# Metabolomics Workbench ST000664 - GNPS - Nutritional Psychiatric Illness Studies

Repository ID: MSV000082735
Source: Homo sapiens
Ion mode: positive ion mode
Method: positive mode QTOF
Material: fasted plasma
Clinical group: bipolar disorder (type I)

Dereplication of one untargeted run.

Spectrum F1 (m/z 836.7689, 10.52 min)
strong (>30%): 537.488 [C34H65O4+] 563.503 [C36H67O4+] 577.519 [C37H69O4+] 836.768 [C52H102NO6+ (precursor)]
medium (5-30%): 549.486 [C35H65O4+] 551.503 [C35H67O4+] 565.519 [C36H69O4+] 591.533 [C38H71O4+]
weak (<5%): 239.237 265.253 313.274 535.471 819.744
-> Lipid: TG 49:1 (C52H98O6, [M+NH4]+). Only the total of carbons and double bonds is known.

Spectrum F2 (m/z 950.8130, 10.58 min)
strong (>30%): 950.819 [C61H108NO6+ (precursor)]
medium (5-30%): 603.534 [C39H71O4+] 605.550 [C39H73O4+] 649.519 [C43H69O4+] 651.538 [C43H71O4+] 933.788 [C61H105O6+ loss of NH3]
weak (<5%): 293.226 311.239 [C22H31O+] 313.253 339.292 [C21H39O3+] 341.304 [C21H41O3+] 577.518 [C37H69O4+] 627.536 [C41H71O4+] 629.550 [C41H73O4+] 653.552 [C43H73O4+] 677.547 856.741 868.753 915.770
-> Lipid: TG 58:7 (C61H104O6, [M+NH4]+). Sum composition; the individual chains are not resolved.

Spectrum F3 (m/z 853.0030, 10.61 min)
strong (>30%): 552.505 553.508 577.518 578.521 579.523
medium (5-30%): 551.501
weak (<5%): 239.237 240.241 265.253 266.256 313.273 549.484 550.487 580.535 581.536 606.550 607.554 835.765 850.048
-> Unknown.

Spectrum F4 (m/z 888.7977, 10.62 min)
strong (>30%): 589.518 [C38H69O4+] 888.800 [C56H106NO6+ (precursor)]
medium (5-30%): 591.533 [C38H71O4+] 601.517 [C39H69O4+] 603.534 [C39H71O4+] 615.535 [C40H71O4+] 870.866
weak (<5%): 263.236 264.269 339.289 565.516 575.501 [C37H67O4+] 577.519 [C37H69O4+] 587.499 614.619 617.550 853.761 871.774 [C56H103O6+ loss of NH3]
-> triacylglycerol; TG 53:3; C56H102O6; [M+NH4]+. Only the total of carbons and double bonds is known.

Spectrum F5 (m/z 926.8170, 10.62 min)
strong (>30%): 605.550 [C39H73O4+] 926.814 [C59H108NO6+ (precursor)]
medium (5-30%): 577.517 [C37H69O4+] 603.533 [C39H71O4+] 625.518 [C41H69O4+] 627.534 [C41H71O4+] 653.549 [C43H73O4+] 909.787 [C59H105O6+ loss of NH3]
weak (<5%): 203.180 [C15H23+] 265.254 269.226 [C20H29+] 287.237 [C20H31O+] 313.273 315.269 339.290 [C21H39O3+] 341.305 [C21H41O3+] 551.500 579.532 629.548 891.775 923.829
-> triacylglycerol; TG 56:5; C59H104O6; [M+NH4]+. Sum composition; the individual chains are not resolved.
